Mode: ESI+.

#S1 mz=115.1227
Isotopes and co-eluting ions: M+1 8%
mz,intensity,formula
55.0542,21,C4H7+ (loss of C2H8N2)
70.0651,8,C4H8N+ (loss of C2H7N)
72.0807,100,C4H10N+ (loss of C2H5N)
87.0912,6,C4H11N2+ (loss of C2H4)
98.0964,5,C6H12N+ (loss of NH3)
115.1232,11,C6H15N2+ precursor
Interpretation: C6H15N2+; most likely C6H14N2 as [M+H]+. No structure assigned. Observed at 14.3 min. CE 50.
Possible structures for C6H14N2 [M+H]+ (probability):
2,4,5-trimethylimidazolidine, CC1NC(C)C(C)N1, p=5%
2-methyl-1,3-diazepane, CC1NCCCCN1, p=4%
N'-ethenylbutane-1,4-diamine, C=CNCCCCN, p=4%
2-(aziridin-1-yl)-2-methylpropan-1-amine, CC(C)(CN)N1CC1, p=3%
not listed, p=84%

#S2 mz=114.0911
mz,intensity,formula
44.0494,100,C2H6N+ (loss of C4H6O)
72.0808,33,C4H10N+ (loss of C2H2O)
114.0916,54,C6H12NO+ precursor
Interpretation: Composition C6H12NO+; not identified further. Observed at 14.3 min. CE 50.

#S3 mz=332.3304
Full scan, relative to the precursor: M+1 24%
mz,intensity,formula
58.0650,37,C3H8N+
91.0541,100,C7H7+
240.2684,26,C16H34N+ (loss of C7H8)
332.3312,76,C23H42N+ precursor
Interpretation: Benzyl-dimethyl-tetradecylammonium, CCCCCCCCCCCCCC[N+](C)(C)Cc1ccccc1 or a close isomer (C23H42N, [M]+). Class: Benzene and substituted derivatives. Observed at 14.3 min. CE 50.
Possible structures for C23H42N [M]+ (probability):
Benzyl-dimethyl-tetradecylammonium, CCCCCCCCCCCCCC[N+](C)(C)Cc1ccccc1, p=97%
not listed, p=3%

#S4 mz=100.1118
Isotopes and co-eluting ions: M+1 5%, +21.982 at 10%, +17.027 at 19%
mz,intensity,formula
55.0543,18,C4H7+ (loss of C2H7N)
58.9528,6,
83.0855,12,C6H11+ (loss of NH3)
100.1119,100,C6H14N+ precursor
Interpretation: Composition C6H14N+; not identified further. Class: Organonitrogen compounds. Observed at 14.3 min. CE 50.

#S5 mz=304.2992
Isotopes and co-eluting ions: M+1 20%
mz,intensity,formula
58.0650,36,C3H8N+
91.0541,100,C7H7+
212.2369,22,C14H30N+ (loss of C7H8)
304.2997,57,C21H38N+ precursor
Interpretation: Composition C21H38N+; not identified further. Class: Benzene and substituted derivatives. Observed at 14.3 min. CE 50.

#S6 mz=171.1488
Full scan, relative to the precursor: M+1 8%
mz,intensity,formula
46.0650,100,C2H8N+ (loss of C7H11NO)
55.0542,45,C4H7+ (loss of C5H12N2O)
72.0444,85,C3H6NO+ (loss of C6H13N)
89.0711,52,C3H9N2O+ (loss of C6H10)
171.1494,53,C9H19N2O+ precursor
Interpretation: C9H19N2O+; most likely C9H18N2O as [M+H]+. No structure assigned. Class: Organic carbonic acids and derivatives. Observed at 14.3 min. CE 50.
Possible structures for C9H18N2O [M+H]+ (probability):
3-Cyclohexyl-1,1-dimethylurea, CN(C)C(=O)NC1CCCCC1, p=31%
not listed, p=69%

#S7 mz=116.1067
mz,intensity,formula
70.0651,100,C4H8N+ (loss of C2H6O)
72.0807,30,C4H10N+ (loss of C2H4O)
73.0844,18,
94.9405,14,
95.0403,19,
98.0964,18,C6H12N+ (loss of H2O)
116.1067,19,C6H14NO+ precursor
Interpretation: Composition C6H14NO+; not identified further. Observed at 14.3 min. CE 50.

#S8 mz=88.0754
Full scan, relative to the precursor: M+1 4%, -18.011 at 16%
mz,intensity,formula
42.0477,10,
43.0178,23,C2H3O+ (loss of C2H7N)
70.0650,53,C4H8N+ (loss of H2O)
88.0755,100,C4H10NO+ precursor
Interpretation: C4H10NO+; most likely C4H9NO as [M+H]+. No structure assigned. Observed at 14.4 min. CE 50.

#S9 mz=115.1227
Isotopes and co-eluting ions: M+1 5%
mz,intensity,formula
44.0495,7,C2H6N+ (loss of C4H9N)
44.9000,5,
55.0541,28,C4H7+ (loss of C2H8N2)
70.0649,9,C4H8N+ (loss of C2H7N)
72.0807,100,C4H10N+ (loss of C2H5N)
113.0754,6,
115.1230,8,C6H15N2+ precursor
Interpretation: C6H15N2+; most likely C6H14N2 as [M+H]+. No structure assigned. Observed at 14.4 min. CE 50.
Possible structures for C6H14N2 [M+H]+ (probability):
2,4,5-trimethylimidazolidine, CC1NC(C)C(C)N1, p=5%
2-methyl-1,3-diazepane, CC1NCCCCN1, p=4%
N'-ethenylbutane-1,4-diamine, C=CNCCCCN, p=4%
2-(aziridin-1-yl)-2-methylpropan-1-amine, CC(C)(CN)N1CC1, p=3%
not listed, p=84%

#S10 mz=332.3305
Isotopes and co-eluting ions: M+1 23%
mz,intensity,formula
58.0651,40,C3H8N+
91.0542,100,C7H7+
240.2680,32,C16H34N+ (loss of C7H8)
332.3311,88,C23H42N+ precursor
Interpretation: Benzyl-dimethyl-tetradecylammonium, CCCCCCCCCCCCCC[N+](C)(C)Cc1ccccc1 or a close isomer (C23H42N, [M]+). Class: Benzene and substituted derivatives. Observed at 14.4 min. CE 50.
Possible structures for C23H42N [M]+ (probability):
Benzyl-dimethyl-tetradecylammonium, CCCCCCCCCCCCCC[N+](C)(C)Cc1ccccc1, p=97%
not listed, p=3%

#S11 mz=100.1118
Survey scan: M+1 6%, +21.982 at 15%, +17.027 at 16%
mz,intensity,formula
55.0543,13,C4H7+ (loss of C2H7N)
80.1031,6,
83.0851,6,C6H11+ (loss of NH3)
100.1120,100,C6H14N+ precursor
Interpretation: Composition C6H14N+; not identified further. Observed at 14.4 min. CE 50.

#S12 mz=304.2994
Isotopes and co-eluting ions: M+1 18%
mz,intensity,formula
58.0650,36,C3H8N+
91.0541,100,C7H7+
212.2370,21,C14H30N+ (loss of C7H8)
304.2996,77,C21H38N+ precursor
Interpretation: Benzododecinium, CCCCCCCCCCCC[N+](C)(C)Cc1ccccc1 or a close isomer (C21H38N, [M]+). Class: Benzene and substituted derivatives. Observed at 14.4 min. CE 50.
Possible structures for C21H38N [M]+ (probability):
Benzododecinium, CCCCCCCCCCCC[N+](C)(C)Cc1ccccc1, p=97%
not listed, p=3%

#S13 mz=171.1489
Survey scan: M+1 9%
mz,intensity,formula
46.0649,100,C2H8N+ (loss of C7H11NO)
55.0541,29,C4H7+ (loss of C5H12N2O)
72.0443,89,C3H6NO+ (loss of C6H13N)
83.0853,42,C6H11+ (loss of C3H8N2O)
89.0710,75,C3H9N2O+ (loss of C6H10)
134.1214,21,
171.1497,27,C9H19N2O+ precursor
Interpretation: [M+H]+ of C9H18N2O: 3-Cyclohexyl-1,1-dimethylurea, CN(C)C(=O)NC1CCCCC1. Observed at 14.4 min. CE 50.
Possible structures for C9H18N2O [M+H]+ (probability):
3-Cyclohexyl-1,1-dimethylurea, CN(C)C(=O)NC1CCCCC1, p=92%
not listed, p=8%

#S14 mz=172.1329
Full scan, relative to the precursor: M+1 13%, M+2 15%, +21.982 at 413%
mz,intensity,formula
50.0401,38,
67.0543,100,C5H7+ (loss of C4H11NO2)
80.0768,37,
109.1013,71,C8H13+ (loss of CH5NO2)
155.9976,46,
Interpretation: Composition C9H18NO2+; not identified further. Observed at 14.4 min. CE 50.

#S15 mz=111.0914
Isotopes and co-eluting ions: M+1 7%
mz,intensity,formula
70.0650,19,C4H8N+ (loss of C2H3N)
76.0692,1,
89.0145,1,
111.0916,100,C6H11N2+ precursor
Interpretation: Composition C6H11N2+; not identified further. Observed at 14.4 min. CE 50.

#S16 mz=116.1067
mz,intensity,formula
42.9390,16,
70.0650,100,C4H8N+ (loss of C2H6O)
72.0809,75,C4H10N+ (loss of C2H4O)
Interpretation: Composition C6H14NO+; not identified further. Observed at 14.4 min. CE 50.

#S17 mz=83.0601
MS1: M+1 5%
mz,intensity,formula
42.0338,100,C2H4N+ (loss of C2H3N)
50.9683,4,
83.0602,39,C4H7N2+ precursor
Interpretation: Composition C4H7N2+; not identified further. Observed at 14.5 min. CE 50.

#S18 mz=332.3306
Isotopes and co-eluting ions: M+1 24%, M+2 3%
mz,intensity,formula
58.0650,35,C3H8N+
91.0541,100,C7H7+
240.2682,27,C16H34N+ (loss of C7H8)
332.3308,86,C23H42N+ precursor
Interpretation: Composition C23H42N+; not identified further. Class: Benzene and substituted derivatives. Observed at 14.5 min. CE 50.

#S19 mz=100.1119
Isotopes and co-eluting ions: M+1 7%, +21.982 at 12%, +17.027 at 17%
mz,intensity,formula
42.9123,6,
55.0543,16,C4H7+ (loss of C2H7N)
83.0860,8,C6H11+ (loss of NH3)
100.1119,100,C6H14N+ precursor
Interpretation: Composition C6H14N+; not identified further. Observed at 14.5 min. CE 50.

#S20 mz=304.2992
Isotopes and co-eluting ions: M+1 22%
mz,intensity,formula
58.0650,36,C3H8N+
91.0541,100,C7H7+
212.2368,27,C14H30N+ (loss of C7H8)
304.2995,77,C21H38N+ precursor
Interpretation: Benzododecinium, CCCCCCCCCCCC[N+](C)(C)Cc1ccccc1 or a close isomer (C21H38N, [M]+). Class: Benzene and substituted derivatives. Observed at 14.5 min. CE 50.
Possible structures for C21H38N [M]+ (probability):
Benzododecinium, CCCCCCCCCCCC[N+](C)(C)Cc1ccccc1, p=97%
not listed, p=3%

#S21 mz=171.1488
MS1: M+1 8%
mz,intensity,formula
46.0651,100,C2H8N+ (loss of C7H11NO)
55.0543,23,C4H7+ (loss of C5H12N2O)
72.0440,76,C3H6NO+ (loss of C6H13N)
83.0855,22,C6H11+ (loss of C3H8N2O)
89.0709,42,C3H9N2O+ (loss of C6H10)
155.0453,16,
171.1494,52,C9H19N2O+ precursor
Interpretation: [M+H]+ of C9H18N2O: 3-Cyclohexyl-1,1-dimethylurea, CN(C)C(=O)NC1CCCCC1. Class: Organic carbonic acids and derivatives. Observed at 14.5 min. CE 50.
Possible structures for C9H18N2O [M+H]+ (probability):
3-Cyclohexyl-1,1-dimethylurea, CN(C)C(=O)NC1CCCCC1, p=92%
not listed, p=8%

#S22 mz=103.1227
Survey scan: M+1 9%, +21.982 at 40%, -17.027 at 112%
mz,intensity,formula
54.9641,25,
58.0651,47,C3H8N+ (loss of C2H7N)
73.9165,24,
86.0964,100,C5H12N+ (loss of NH3)
Interpretation: C5H15N2+; most likely C5H14N2 as [M+H]+. No structure assigned. Class: Organonitrogen compounds. Observed at 14.5 min. CE 50.
Possible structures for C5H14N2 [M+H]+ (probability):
Dimethylaminopropylamine, CN(C)CCCN, p=25%
Cadaverine, NCCCCCN, p=5%
N'-ethylpropane-1,3-diamine, CCNCCCN, p=3%
not listed, p=67%

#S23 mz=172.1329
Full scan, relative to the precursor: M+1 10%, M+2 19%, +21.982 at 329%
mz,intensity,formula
48.8967,74,
67.0542,100,C5H7+ (loss of C4H11NO2)
101.9687,58,
109.1010,99,C8H13+ (loss of CH5NO2)
Interpretation: Composition C9H18NO2+; not identified further. Observed at 14.5 min. CE 50.

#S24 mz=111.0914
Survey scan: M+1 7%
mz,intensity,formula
45.9442,1,
64.0857,1,
70.0650,21,C4H8N+ (loss of C2H3N)
100.0829,1,
111.0916,100,C6H11N2+ precursor
Interpretation: Composition C6H11N2+; not identified further. Observed at 14.5 min. CE 50.

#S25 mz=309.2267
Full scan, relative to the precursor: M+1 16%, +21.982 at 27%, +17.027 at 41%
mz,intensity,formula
59.0492,100,C3H7O+
75.0411,74,
180.1862,68,
213.8387,65,
Interpretation: Composition C15H33O6+; not identified further. Observed at 14.5 min. CE 50.
Possible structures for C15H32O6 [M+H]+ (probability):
1,2,3-Tris((1-ethoxy)ethoxy)propane, CCOC(C)OCC(COC(C)OCC)OC(C)OCC, p=30%
PPG (5), CC(O)COC(C)COC(C)COC(C)COC(C)CO, p=15%
not listed, p=55%

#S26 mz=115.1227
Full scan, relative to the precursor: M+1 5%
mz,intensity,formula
55.0543,20,C4H7+ (loss of C2H8N2)
58.0644,5,C3H8N+ (loss of C3H7N)
70.0650,9,C4H8N+ (loss of C2H7N)
72.0808,100,C4H10N+ (loss of C2H5N)
87.0917,10,C4H11N2+ (loss of C2H4)
115.1231,6,C6H15N2+ precursor
Interpretation: C6H15N2+; most likely C6H14N2 as [M+H]+. No structure assigned. Observed at 14.5 min. CE 50.
Possible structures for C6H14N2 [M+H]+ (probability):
2,4,5-trimethylimidazolidine, CC1NC(C)C(C)N1, p=5%
2-methyl-1,3-diazepane, CC1NCCCCN1, p=4%
N'-ethenylbutane-1,4-diamine, C=CNCCCCN, p=4%
2-(aziridin-1-yl)-2-methylpropan-1-amine, CC(C)(CN)N1CC1, p=3%
not listed, p=84%

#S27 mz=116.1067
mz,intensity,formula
48.0377,14,
70.0651,100,C4H8N+ (loss of C2H6O)
72.0808,46,C4H10N+ (loss of C2H4O)
Interpretation: Composition C6H14NO+; not identified further. Observed at 14.5 min. CE 50.

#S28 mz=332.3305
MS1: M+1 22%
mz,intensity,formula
58.0651,37,C3H8N+
91.0541,100,C7H7+
240.2687,24,C16H34N+ (loss of C7H8)
332.3309,79,C23H42N+ precursor
Interpretation: Benzyl-dimethyl-tetradecylammonium, CCCCCCCCCCCCCC[N+](C)(C)Cc1ccccc1 or a close isomer (C23H42N, [M]+). Class: Benzene and substituted derivatives. Observed at 14.5 min. CE 50.
Possible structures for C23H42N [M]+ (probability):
Benzyl-dimethyl-tetradecylammonium, CCCCCCCCCCCCCC[N+](C)(C)Cc1ccccc1, p=97%
not listed, p=3%

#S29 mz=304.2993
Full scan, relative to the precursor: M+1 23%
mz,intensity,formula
58.0652,36,C3H8N+
91.0542,100,C7H7+
212.2378,27,C14H30N+ (loss of C7H8)
304.2997,70,C21H38N+ precursor
Interpretation: Benzododecinium, CCCCCCCCCCCC[N+](C)(C)Cc1ccccc1 or a close isomer (C21H38N, [M]+). Class: Benzene and substituted derivatives. Observed at 14.6 min. CE 50.
Possible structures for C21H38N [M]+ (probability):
Benzododecinium, CCCCCCCCCCCC[N+](C)(C)Cc1ccccc1, p=97%
not listed, p=3%

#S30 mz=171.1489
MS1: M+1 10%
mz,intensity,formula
46.0650,100,C2H8N+ (loss of C7H11NO)
55.0542,31,C4H7+ (loss of C5H12N2O)
72.0442,83,C3H6NO+ (loss of C6H13N)
89.0710,50,C3H9N2O+ (loss of C6H10)
171.1500,40,C9H19N2O+ precursor
Interpretation: C9H19N2O+; most likely C9H18N2O as [M+H]+. No structure assigned. Observed at 14.6 min. CE 50.
Possible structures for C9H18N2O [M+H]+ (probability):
3-Cyclohexyl-1,1-dimethylurea, CN(C)C(=O)NC1CCCCC1, p=31%
not listed, p=69%

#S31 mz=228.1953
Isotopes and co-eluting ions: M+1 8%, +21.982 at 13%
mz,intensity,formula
55.0543,100,C4H7+ (loss of C9H19NO2)
95.0851,84,C7H11+ (loss of C6H15NO2)
97.8684,52,
Interpretation: Composition C13H26NO2+; not identified further. Observed at 14.6 min. CE 50.

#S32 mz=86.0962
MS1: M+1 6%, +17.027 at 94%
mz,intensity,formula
44.0493,41,C2H6N+ (loss of C3H6)
56.9165,29,
86.0965,100,C5H12N+ precursor
Interpretation: Composition C5H12N+; not identified further. Possibly formed in the source. Observed at 14.6 min. CE 50.

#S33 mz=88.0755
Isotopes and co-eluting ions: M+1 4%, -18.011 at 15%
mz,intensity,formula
43.0178,22,C2H3O+ (loss of C2H7N)
70.0650,50,C4H8N+ (loss of H2O)
71.0493,10,C4H7O+ (loss of NH3)
88.0756,100,C4H10NO+ precursor
Interpretation: C4H10NO+; most likely C4H9NO as [M+H]+. No structure assigned. Observed at 14.6 min. CE 50.
Possible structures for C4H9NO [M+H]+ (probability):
3-aminobutan-2-one, CC(=O)C(C)N, p=23%
4-iminobutan-2-ol, CC(O)CC=N, p=3%
not listed, p=74%

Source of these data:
MS platform: Thermo Orbitrap Exploris 240
Run type: blank
Data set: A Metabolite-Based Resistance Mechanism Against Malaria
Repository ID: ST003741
